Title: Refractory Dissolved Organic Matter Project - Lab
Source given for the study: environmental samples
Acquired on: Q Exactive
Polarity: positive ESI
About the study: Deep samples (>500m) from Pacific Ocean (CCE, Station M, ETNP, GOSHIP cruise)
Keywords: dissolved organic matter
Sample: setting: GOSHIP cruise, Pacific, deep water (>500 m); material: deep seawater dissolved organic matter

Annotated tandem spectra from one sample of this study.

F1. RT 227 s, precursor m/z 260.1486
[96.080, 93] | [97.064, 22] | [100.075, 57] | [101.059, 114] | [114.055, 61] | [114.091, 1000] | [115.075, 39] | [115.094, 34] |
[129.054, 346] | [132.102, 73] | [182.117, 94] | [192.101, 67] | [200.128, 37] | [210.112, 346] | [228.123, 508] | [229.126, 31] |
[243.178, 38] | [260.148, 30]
C12H22NO5+; most likely C12H21NO5 as [M+H]+. No structure assigned. Class: Fatty Acyls.
Candidates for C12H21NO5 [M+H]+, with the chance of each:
0.30 6-(5-carboxypentylamino)-6-oxohexanoic acid, O=C(O)CCCCCNC(=O)CCCCC(=O)O
0.06 COC(=O)CCCC(=O)NCCCCCC(=O)O (in silico)
0.64 something else
Peak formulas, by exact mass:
m/z 96.080 C6H10N+
m/z 100.075 C5H10NO+
m/z 101.059 C5H9O2+
m/z 114.055 C5H8NO2+
m/z 114.091 C6H12NO+
m/z 129.054 C6H9O3+
m/z 132.102 C6H14NO2+
m/z 182.117 C10H16NO2+ (loss of C2H6O3)
m/z 192.101 C11H14NO2+ (loss of CH8O3)
m/z 210.112 C11H16NO3+ (loss of CH6O2)
m/z 228.123 C11H18NO4+ (loss of CH4O)
m/z 260.148 C12H22NO5+ (precursor)

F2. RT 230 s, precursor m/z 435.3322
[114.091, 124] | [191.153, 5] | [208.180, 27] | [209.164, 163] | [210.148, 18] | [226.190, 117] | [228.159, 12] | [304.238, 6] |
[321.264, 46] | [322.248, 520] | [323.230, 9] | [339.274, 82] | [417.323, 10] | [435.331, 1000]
Ion formula probably C24H43N4O3+.
Peak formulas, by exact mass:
m/z 114.091 C6H12NO+
m/z 208.180 C12H22N3+
m/z 209.164 C12H21N2O+
m/z 226.190 C12H24N3O+
m/z 321.264 C18H33N4O+
m/z 322.248 C18H32N3O2+
m/z 339.274 C18H35N4O2+ (loss of C6H8O)
m/z 435.331 C24H43N4O3+ (precursor)

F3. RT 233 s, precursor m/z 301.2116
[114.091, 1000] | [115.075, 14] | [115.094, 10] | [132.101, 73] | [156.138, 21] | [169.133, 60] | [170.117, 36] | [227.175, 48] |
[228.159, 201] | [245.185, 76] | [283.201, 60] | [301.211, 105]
C15H29N2O4+; most likely C15H28N2O4 as [M+H]+. No structure assigned. Class: Fatty Acyls.
Candidates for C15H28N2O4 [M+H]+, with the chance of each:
0.22 CCC(=O)NCCCCCC(=O)NCCCCCC(=O)O (in silico)
0.78 something else
Peak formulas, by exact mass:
m/z 114.091 C6H12NO+
m/z 132.101 C6H14NO2+
m/z 169.133 C9H17N2O+
m/z 227.175 C12H23N2O2+ (loss of C3H6O2)
m/z 228.159 C12H22NO3+ (loss of C3H7NO)
m/z 245.185 C12H25N2O3+ (loss of C3H4O)
m/z 283.201 C15H27N2O3+ (loss of H2O)
m/z 301.211 C15H29N2O4+ (precursor)

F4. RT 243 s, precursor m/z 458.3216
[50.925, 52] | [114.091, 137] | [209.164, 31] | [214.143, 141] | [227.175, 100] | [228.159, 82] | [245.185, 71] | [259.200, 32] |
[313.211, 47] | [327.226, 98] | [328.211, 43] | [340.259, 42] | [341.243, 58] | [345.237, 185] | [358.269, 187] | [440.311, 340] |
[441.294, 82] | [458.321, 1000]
C23H44N3O6+; most likely C23H43N3O6 as [M+H]+. No structure assigned.
Peak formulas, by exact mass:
m/z 114.091 C6H12NO+
m/z 209.164 C12H21N2O+
m/z 214.143 C11H20NO3+
m/z 227.175 C12H23N2O2+
m/z 228.159 C12H22NO3+
m/z 245.185 C12H25N2O3+
m/z 259.200 C13H27N2O3+
m/z 313.211 C16H29N2O4+
m/z 327.226 C17H31N2O4+
m/z 328.211 C17H30NO5+
m/z 340.259 C18H34N3O3+
m/z 341.243 C18H33N2O4+
m/z 345.237 C17H33N2O5+
m/z 358.269 C18H36N3O4+
m/z 440.311 C23H42N3O5+ (loss of H2O)
m/z 441.294 C23H41N2O6+ (loss of NH3)
m/z 458.321 C23H44N3O6+ (precursor)

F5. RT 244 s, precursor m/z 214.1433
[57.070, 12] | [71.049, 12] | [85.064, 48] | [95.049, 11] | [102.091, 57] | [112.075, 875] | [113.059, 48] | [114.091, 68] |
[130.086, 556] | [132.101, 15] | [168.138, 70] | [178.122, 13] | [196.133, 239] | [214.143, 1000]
Ion formula C11H20NO3+; adduct and structure open.
Peak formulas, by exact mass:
m/z 85.064 C5H9O+
m/z 102.091 C5H12NO+
m/z 112.075 C6H10NO+
m/z 113.059 C6H9O2+
m/z 114.091 C6H12NO+
m/z 130.086 C6H12NO2+ (loss of C5H8O)
m/z 168.138 C10H18NO+ (loss of CH2O2)
m/z 196.133 C11H18NO2+ (loss of H2O)
m/z 214.143 C11H20NO3+ (precursor)

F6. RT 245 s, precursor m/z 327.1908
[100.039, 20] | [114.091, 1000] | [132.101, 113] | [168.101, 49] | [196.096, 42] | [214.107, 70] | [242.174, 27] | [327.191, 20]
Ion formula probably C16H27N2O5+.
Peak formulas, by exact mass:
m/z 114.091 C6H12NO+
m/z 132.101 C6H14NO2+
m/z 168.101 C9H14NO2+
m/z 196.096 C10H14NO3+
m/z 214.107 C10H16NO4+
m/z 327.191 C16H27N2O5+ (precursor)

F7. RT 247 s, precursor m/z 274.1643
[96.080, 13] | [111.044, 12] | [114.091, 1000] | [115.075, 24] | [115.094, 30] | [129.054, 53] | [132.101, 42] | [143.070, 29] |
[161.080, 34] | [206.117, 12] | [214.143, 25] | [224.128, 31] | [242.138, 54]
C13H24NO5+; most likely C13H23NO5 as [M+H]+. No structure assigned.
Candidates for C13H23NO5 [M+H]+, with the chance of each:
0.12 O=C(O)CCCCCNC(=O)CCCCCC(=O)O (in silico)
0.08 6-[(6-methoxy-6-oxohexyl)amino]-6-oxohexanoic acid, COC(=O)CCCCCNC(=O)CCCCC(=O)O
0.03 NCCCCCC(=O)OC(=O)CCCCCC(=O)O (in silico)
0.77 something else
Peak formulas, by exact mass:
m/z 114.091 C6H12NO+
m/z 129.054 C6H9O3+
m/z 132.101 C6H14NO2+
m/z 242.138 C12H20NO4+ (loss of CH4O)

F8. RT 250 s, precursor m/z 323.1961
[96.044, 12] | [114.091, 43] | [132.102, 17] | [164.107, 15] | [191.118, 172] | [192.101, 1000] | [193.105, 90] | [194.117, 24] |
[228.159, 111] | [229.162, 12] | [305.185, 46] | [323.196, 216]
C17H27N2O4+; most likely C17H26N2O4 as [M+H]+. No structure assigned.
Peak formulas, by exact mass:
m/z 114.091 C6H12NO+
m/z 191.118 C11H15N2O+
m/z 192.101 C11H14NO2+
m/z 228.159 C12H22NO3+ (loss of C5H5NO)
m/z 305.185 C17H25N2O3+ (loss of H2O)
m/z 323.196 C17H27N2O4+ (precursor)

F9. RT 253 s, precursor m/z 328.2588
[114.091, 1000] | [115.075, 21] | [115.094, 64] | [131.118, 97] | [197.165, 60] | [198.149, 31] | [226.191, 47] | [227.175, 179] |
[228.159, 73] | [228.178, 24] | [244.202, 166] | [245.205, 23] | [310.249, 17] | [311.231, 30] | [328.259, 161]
C17H34N3O3+; most likely C17H33N3O3 as [M+H]+. No structure assigned.
Candidates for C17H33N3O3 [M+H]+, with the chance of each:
0.15 CCCCC(=O)NCCCCCC(=O)NCCCCCC(N)=O (in silico)
0.85 something else
Peak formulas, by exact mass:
m/z 114.091 C6H12NO+
m/z 131.118 C6H15N2O+
m/z 197.165 C11H21N2O+
m/z 226.191 C12H24N3O+
m/z 227.175 C12H23N2O2+
m/z 228.159 C12H22NO3+
m/z 244.202 C12H26N3O2+ (loss of C5H8O)
m/z 328.259 C17H34N3O3+ (precursor)

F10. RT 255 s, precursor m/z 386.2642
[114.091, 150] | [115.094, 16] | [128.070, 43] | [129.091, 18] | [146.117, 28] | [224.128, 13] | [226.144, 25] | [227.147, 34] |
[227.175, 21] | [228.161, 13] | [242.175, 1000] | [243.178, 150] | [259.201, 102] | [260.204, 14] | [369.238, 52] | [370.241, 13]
C19H36N3O5+; most likely C19H35N3O5 as [M+H]+. No structure assigned. Class: Fatty Acyls.
Candidates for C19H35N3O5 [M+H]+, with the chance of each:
0.11 COC(=O)CCCCCNC(=O)CCCCCNC(=O)CCCCC(N)=O (in silico)
0.89 something else
Peak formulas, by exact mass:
m/z 114.091 C6H12NO+
m/z 128.070 C6H10NO2+
m/z 242.175 C13H24NO3+
m/z 259.201 C13H27N2O3+
m/z 369.238 C19H33N2O5+ (loss of NH3)

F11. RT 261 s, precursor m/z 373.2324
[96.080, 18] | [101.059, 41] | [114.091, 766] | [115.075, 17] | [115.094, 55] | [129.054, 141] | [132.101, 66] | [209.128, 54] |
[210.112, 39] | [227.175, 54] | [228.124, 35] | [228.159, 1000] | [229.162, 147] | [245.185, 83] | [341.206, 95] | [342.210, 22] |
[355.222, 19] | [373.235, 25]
C18H33N2O6+; most likely C18H32N2O6 as [M+H]+. No structure assigned.
Candidates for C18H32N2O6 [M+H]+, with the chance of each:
0.16 O=C(O)CCCCCNC(=O)CCCCCNC(=O)CCCCC(=O)O (in silico)
0.05 O=C(O)CCCCCNC(=O)CCCCC(=O)NCCCCCC(=O)O
0.79 something else
Peak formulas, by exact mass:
m/z 101.059 C5H9O2+
m/z 114.091 C6H12NO+
m/z 129.054 C6H9O3+
m/z 132.101 C6H14NO2+
m/z 209.128 C11H17N2O2+
m/z 227.175 C12H23N2O2+
m/z 228.159 C12H22NO3+
m/z 245.185 C12H25N2O3+
m/z 341.206 C17H29N2O5+ (loss of CH4O)
m/z 373.235 C18H33N2O6+ (precursor)

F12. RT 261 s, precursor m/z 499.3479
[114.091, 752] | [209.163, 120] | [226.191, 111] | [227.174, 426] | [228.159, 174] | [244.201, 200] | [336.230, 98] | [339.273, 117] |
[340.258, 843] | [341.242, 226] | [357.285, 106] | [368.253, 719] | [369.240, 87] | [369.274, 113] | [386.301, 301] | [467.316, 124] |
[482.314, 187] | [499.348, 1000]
C25H47N4O6+; most likely C25H46N4O6 as [M+H]+. No structure assigned. Class: Fatty Acyls.
Candidates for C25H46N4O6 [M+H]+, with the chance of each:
0.14 COC(=O)CCCCC(=O)NCCCCCC(=O)NCCCCCC(=O)NCCCCCC(N)=O (in silico)
0.86 something else
Peak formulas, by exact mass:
m/z 114.091 C6H12NO+
m/z 209.163 C12H21N2O+
m/z 226.191 C12H24N3O+
m/z 227.174 C12H23N2O2+
m/z 228.159 C12H22NO3+
m/z 244.201 C12H26N3O2+
m/z 336.230 C23H30NO+
m/z 339.273 C18H35N4O2+
m/z 340.258 C18H34N3O3+
m/z 341.242 C18H33N2O4+
m/z 357.285 C18H37N4O3+
m/z 368.253 C19H34N3O4+
m/z 369.274 C20H37N2O4+
m/z 386.301 C20H40N3O4+
m/z 499.348 C25H47N4O6+ (precursor)

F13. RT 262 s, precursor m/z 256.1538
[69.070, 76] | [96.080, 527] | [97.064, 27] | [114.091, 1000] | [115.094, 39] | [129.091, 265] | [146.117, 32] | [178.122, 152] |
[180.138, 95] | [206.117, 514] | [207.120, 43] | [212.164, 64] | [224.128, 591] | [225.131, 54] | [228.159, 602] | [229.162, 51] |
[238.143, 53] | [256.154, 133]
Ion formula C13H22NO4+; adduct and structure open. Class: Fatty Acyls.
Peak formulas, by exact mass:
m/z 69.070 C5H9+
m/z 96.080 C6H10N+
m/z 114.091 C6H12NO+
m/z 129.091 C7H13O2+
m/z 178.122 C11H16NO+ (loss of C2H6O3)
m/z 180.138 C11H18NO+ (loss of C2H4O3)
m/z 206.117 C12H16NO2+ (loss of CH6O2)
m/z 212.164 C12H22NO2+ (loss of CO2)
m/z 224.128 C12H18NO3+ (loss of CH4O)
m/z 228.159 C12H22NO3+ (loss of CO)
m/z 238.143 C13H20NO3+ (loss of H2O)
m/z 256.154 C13H22NO4+ (precursor)

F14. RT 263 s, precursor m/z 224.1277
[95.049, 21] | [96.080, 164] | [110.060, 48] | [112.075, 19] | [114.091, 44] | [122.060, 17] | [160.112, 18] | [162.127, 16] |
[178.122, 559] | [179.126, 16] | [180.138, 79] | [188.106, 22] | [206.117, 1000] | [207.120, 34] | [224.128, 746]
Ion formula C12H18NO3+; adduct and structure open.
Peak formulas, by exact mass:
m/z 96.080 C6H10N+
m/z 110.060 C6H8NO+
m/z 114.091 C6H12NO+
m/z 178.122 C11H16NO+ (loss of CH2O2)
m/z 180.138 C11H18NO+ (loss of CO2)
m/z 206.117 C12H16NO2+ (loss of H2O)
m/z 224.128 C12H18NO3+ (precursor)

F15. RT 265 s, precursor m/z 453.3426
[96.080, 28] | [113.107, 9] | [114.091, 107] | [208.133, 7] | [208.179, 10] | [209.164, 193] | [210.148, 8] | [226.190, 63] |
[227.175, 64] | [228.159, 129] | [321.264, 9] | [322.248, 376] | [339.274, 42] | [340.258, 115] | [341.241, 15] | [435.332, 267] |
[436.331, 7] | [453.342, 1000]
Ion formula C24H45N4O4+; adduct and structure open.
Peak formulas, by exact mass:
m/z 96.080 C6H10N+
m/z 114.091 C6H12NO+
m/z 209.164 C12H21N2O+
m/z 226.190 C12H24N3O+
m/z 227.175 C12H23N2O2+
m/z 228.159 C12H22NO3+
m/z 322.248 C18H32N3O2+
m/z 339.274 C18H35N4O2+
m/z 340.258 C18H34N3O3+
m/z 435.332 C24H43N4O3+ (loss of H2O)
m/z 453.342 C24H45N4O4+ (precursor)

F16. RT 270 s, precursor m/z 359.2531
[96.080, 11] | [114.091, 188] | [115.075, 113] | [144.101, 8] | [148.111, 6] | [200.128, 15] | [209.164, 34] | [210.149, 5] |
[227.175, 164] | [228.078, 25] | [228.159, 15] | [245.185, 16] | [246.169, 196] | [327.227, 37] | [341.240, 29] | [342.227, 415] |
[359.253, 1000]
C18H35N2O5+; most likely C18H34N2O5 as [M+H]+. No structure assigned.
Peak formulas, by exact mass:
m/z 114.091 C6H12NO+
m/z 115.075 C6H11O2+
m/z 209.164 C12H21N2O+
m/z 227.175 C12H23N2O2+
m/z 246.169 C12H24NO4+
m/z 327.227 C17H31N2O4+ (loss of CH4O)
m/z 342.227 C18H32NO5+ (loss of NH3)
m/z 359.253 C18H35N2O5+ (precursor)

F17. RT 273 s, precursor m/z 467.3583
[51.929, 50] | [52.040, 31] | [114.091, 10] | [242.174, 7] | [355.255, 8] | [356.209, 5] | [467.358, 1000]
Unassigned.

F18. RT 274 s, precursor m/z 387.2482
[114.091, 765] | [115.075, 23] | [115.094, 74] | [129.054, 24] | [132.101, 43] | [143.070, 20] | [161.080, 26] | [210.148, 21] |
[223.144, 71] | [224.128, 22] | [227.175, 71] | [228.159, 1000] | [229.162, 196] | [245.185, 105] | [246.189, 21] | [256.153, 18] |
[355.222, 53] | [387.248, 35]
C19H35N2O6+; most likely C19H34N2O6 as [M+H]+. No structure assigned.
Peak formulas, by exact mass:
m/z 114.091 C6H12NO+
m/z 132.101 C6H14NO2+
m/z 223.144 C12H19N2O2+
m/z 227.175 C12H23N2O2+
m/z 228.159 C12H22NO3+
m/z 245.185 C12H25N2O3+
m/z 355.222 C18H31N2O5+ (loss of CH4O)
m/z 387.248 C19H35N2O6+ (precursor)

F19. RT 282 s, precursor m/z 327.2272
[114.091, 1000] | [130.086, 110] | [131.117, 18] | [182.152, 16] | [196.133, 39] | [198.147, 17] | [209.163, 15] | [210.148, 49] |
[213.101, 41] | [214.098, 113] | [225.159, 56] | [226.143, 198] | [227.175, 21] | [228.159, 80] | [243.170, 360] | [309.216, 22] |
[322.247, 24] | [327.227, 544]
Ion formula C17H31N2O4+; adduct and structure open.
Peak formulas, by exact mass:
m/z 114.091 C6H12NO+
m/z 130.086 C6H12NO2+
m/z 210.148 C12H20NO2+
m/z 225.159 C12H21N2O2+
m/z 226.143 C12H20NO3+
m/z 228.159 C12H22NO3+ (loss of C5H9NO)
m/z 243.170 C12H23N2O3+ (loss of C5H8O)
m/z 327.227 C17H31N2O4+ (precursor)

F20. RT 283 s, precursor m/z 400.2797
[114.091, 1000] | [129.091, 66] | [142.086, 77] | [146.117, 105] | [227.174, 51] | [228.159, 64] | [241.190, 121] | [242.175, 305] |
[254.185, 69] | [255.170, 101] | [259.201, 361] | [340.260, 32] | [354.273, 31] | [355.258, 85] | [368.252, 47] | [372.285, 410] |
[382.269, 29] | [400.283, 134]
C20H38N3O5+; most likely C20H37N3O5 as [M+H]+. No structure assigned.
Candidates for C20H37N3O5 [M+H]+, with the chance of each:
0.17 COC(=O)CCCCCNC(=O)CCCCCNC(=O)CCCCCNC=O (in silico)
0.83 something else
Peak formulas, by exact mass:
m/z 114.091 C6H12NO+
m/z 129.091 C7H13O2+
m/z 142.086 C7H12NO2+
m/z 146.117 C7H16NO2+
m/z 227.174 C12H23N2O2+
m/z 228.159 C12H22NO3+
m/z 241.190 C13H25N2O2+
m/z 242.175 C13H24NO3+
m/z 254.185 C13H24N3O2+
m/z 255.170 C13H23N2O3+
m/z 259.201 C13H27N2O3+
m/z 355.258 C19H35N2O4+ (loss of CH3NO)
m/z 368.252 C19H34N3O4+ (loss of CH4O)
m/z 372.285 C19H38N3O4+ (loss of CO)
m/z 400.283 C20H38N3O5+ (precursor)

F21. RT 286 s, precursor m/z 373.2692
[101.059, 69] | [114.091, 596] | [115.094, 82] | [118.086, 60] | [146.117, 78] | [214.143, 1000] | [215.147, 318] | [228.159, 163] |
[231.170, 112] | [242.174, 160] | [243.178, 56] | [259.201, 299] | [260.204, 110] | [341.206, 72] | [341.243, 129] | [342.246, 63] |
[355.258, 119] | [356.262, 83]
C19H37N2O5+; most likely C19H36N2O5 as [M+H]+. No structure assigned.
Peak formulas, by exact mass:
m/z 101.059 C5H9O2+
m/z 114.091 C6H12NO+
m/z 118.086 C5H12NO2+
m/z 146.117 C7H16NO2+
m/z 214.143 C11H20NO3+
m/z 228.159 C12H22NO3+
m/z 231.170 C11H23N2O3+
m/z 242.174 C13H24NO3+
m/z 259.201 C13H27N2O3+
m/z 341.243 C18H33N2O4+ (loss of CH4O)
m/z 355.258 C19H35N2O4+ (loss of H2O)

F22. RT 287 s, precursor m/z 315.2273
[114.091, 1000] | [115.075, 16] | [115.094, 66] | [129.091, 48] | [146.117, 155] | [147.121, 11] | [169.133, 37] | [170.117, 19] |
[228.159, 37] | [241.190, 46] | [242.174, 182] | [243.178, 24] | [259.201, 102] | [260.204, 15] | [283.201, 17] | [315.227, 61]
C16H31N2O4+; most likely C16H30N2O4 as [M+H]+. No structure assigned. Class: Fatty Acyls.
Candidates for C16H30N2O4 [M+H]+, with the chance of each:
0.13 CCC(=O)NCCCCCC(=O)NCCCCCC(=O)OC (in silico)
0.87 something else
Peak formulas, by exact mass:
m/z 114.091 C6H12NO+
m/z 129.091 C7H13O2+
m/z 146.117 C7H16NO2+
m/z 241.190 C13H25N2O2+ (loss of C3H6O2)
m/z 242.174 C13H24NO3+ (loss of C3H7NO)
m/z 259.201 C13H27N2O3+ (loss of C3H4O)
m/z 315.227 C16H31N2O4+ (precursor)

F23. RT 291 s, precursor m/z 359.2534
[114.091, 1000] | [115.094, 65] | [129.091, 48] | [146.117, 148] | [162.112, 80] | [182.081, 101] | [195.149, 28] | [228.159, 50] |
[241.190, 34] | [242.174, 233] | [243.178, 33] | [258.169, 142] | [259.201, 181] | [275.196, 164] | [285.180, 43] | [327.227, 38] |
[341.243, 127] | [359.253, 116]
C18H35N2O5+; most likely C18H34N2O5 as [M+H]+. No structure assigned. Class: Fatty Acyls.
Peak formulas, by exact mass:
m/z 114.091 C6H12NO+
m/z 129.091 C7H13O2+
m/z 146.117 C7H16NO2+
m/z 162.112 C7H16NO3+
m/z 182.081 C9H12NO3+
m/z 228.159 C12H22NO3+
m/z 242.174 C13H24NO3+
m/z 258.169 C13H24NO4+
m/z 259.201 C13H27N2O3+
m/z 275.196 C13H27N2O4+ (loss of C5H8O)
m/z 285.180 C14H25N2O4+ (loss of C4H10O)
m/z 341.243 C18H33N2O4+ (loss of H2O)
m/z 359.253 C18H35N2O5+ (precursor)

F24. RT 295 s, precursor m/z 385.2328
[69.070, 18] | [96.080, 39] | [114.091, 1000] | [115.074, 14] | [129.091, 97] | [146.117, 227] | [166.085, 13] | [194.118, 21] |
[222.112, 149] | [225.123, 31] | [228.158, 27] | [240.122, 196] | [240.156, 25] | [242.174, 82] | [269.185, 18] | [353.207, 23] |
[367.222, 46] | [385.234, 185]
C19H33N2O6+; most likely C19H32N2O6 as [M+H]+. No structure assigned. Class: Fatty Acyls.
Peak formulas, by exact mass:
m/z 114.091 C6H12NO+
m/z 129.091 C7H13O2+
m/z 146.117 C7H16NO2+
m/z 222.112 C12H16NO3+
m/z 240.122 C12H18NO4+
m/z 242.174 C13H24NO3+
m/z 367.222 C19H31N2O5+ (loss of H2O)
m/z 385.234 C19H33N2O6+ (precursor)

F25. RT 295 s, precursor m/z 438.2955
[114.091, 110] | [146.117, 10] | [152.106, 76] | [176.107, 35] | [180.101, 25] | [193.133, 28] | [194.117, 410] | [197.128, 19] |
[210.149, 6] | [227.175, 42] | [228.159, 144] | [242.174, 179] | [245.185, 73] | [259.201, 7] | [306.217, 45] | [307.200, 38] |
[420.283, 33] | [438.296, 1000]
C23H40N3O5+; most likely C23H39N3O5 as [M+H]+. No structure assigned.
Peak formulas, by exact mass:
m/z 114.091 C6H12NO+
m/z 152.106 C9H14NO+
m/z 176.107 C11H14NO+
m/z 180.101 C10H14NO2+
m/z 193.133 C11H17N2O+
m/z 194.117 C11H16NO2+
m/z 197.128 C10H17N2O2+
m/z 227.175 C12H23N2O2+
m/z 228.159 C12H22NO3+
m/z 242.174 C13H24NO3+
m/z 245.185 C12H25N2O3+
m/z 306.217 C17H28N3O2+
m/z 307.200 C17H27N2O3+
m/z 420.283 C23H38N3O4+ (loss of H2O)
m/z 438.296 C23H40N3O5+ (precursor)

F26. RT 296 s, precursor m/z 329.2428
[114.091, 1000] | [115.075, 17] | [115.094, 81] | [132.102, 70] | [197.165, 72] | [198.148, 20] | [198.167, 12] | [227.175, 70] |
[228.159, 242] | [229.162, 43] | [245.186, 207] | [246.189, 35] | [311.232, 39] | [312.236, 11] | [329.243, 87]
C17H33N2O4+; most likely C17H32N2O4 as [M+H]+. No structure assigned. Class: Fatty Acyls.
Candidates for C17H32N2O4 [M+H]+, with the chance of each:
0.10 CCCCC(=O)NCCCCCC(=O)NCCCCCC(=O)O (in silico)
0.05 CC(C)CC(=O)NCCCCCC(=O)NCCCCCC(=O)O (in silico)
0.85 something else
Peak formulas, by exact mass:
m/z 114.091 C6H12NO+
m/z 132.102 C6H14NO2+
m/z 197.165 C11H21N2O+
m/z 227.175 C12H23N2O2+
m/z 228.159 C12H22NO3+
m/z 245.186 C12H25N2O3+ (loss of C5H8O)
m/z 329.243 C17H33N2O4+ (precursor)

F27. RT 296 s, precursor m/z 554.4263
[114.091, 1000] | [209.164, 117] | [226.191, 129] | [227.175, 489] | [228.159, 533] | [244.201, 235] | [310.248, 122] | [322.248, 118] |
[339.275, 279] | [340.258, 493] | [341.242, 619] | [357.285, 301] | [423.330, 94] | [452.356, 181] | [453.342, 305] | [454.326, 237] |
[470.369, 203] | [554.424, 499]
C29H56N5O5+; most likely C29H55N5O5 as [M+H]+. No structure assigned.
Peak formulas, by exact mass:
m/z 114.091 C6H12NO+
m/z 209.164 C12H21N2O+
m/z 226.191 C12H24N3O+
m/z 227.175 C12H23N2O2+
m/z 228.159 C12H22NO3+
m/z 244.201 C12H26N3O2+
m/z 310.248 C17H32N3O2+
m/z 322.248 C18H32N3O2+
m/z 339.275 C18H35N4O2+
m/z 340.258 C18H34N3O3+
m/z 341.242 C18H33N2O4+
m/z 357.285 C18H37N4O3+
m/z 423.330 C23H43N4O3+
m/z 452.356 C24H46N5O3+
m/z 453.342 C24H45N4O4+
m/z 454.326 C24H44N3O5+
m/z 470.369 C24H48N5O4+ (loss of C5H8O)
m/z 554.424 C29H56N5O5+ (precursor)

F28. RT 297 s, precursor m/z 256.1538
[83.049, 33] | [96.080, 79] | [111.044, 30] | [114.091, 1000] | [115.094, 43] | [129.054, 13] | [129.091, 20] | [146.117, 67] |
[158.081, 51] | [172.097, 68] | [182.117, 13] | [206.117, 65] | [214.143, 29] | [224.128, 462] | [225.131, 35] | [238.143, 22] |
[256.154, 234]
Ion formula C13H22NO4+; adduct and structure open.
Peak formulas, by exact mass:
m/z 96.080 C6H10N+
m/z 114.091 C6H12NO+
m/z 146.117 C7H16NO2+
m/z 158.081 C7H12NO3+ (loss of C6H10O)
m/z 172.097 C8H14NO3+ (loss of C5H8O)
m/z 206.117 C12H16NO2+ (loss of CH6O2)
m/z 224.128 C12H18NO3+ (loss of CH4O)
m/z 256.154 C13H22NO4+ (precursor)

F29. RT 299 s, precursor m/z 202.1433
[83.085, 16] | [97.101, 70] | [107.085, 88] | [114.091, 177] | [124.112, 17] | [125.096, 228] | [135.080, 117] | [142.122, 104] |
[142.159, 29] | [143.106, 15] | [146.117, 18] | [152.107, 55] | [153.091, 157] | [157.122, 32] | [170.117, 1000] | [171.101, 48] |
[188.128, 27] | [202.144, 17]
Ion formula C10H20NO3+; adduct and structure open. Class: Fatty Acyls.
Peak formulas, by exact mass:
m/z 97.101 C7H13+
m/z 107.085 C8H11+ (loss of C2H9NO3)
m/z 114.091 C6H12NO+ (loss of C4H8O2)
m/z 125.096 C8H13O+ (loss of C2H7NO2)
m/z 135.080 C9H11O+ (loss of CH9NO2)
m/z 142.122 C8H16NO+ (loss of C2H4O2)
m/z 152.107 C9H14NO+ (loss of CH6O2)
m/z 153.091 C9H13O2+ (loss of CH7NO)
m/z 170.117 C9H16NO2+ (loss of CH4O)
m/z 171.101 C9H15O3+ (loss of CH5N)
m/z 202.144 C10H20NO3+ (precursor)
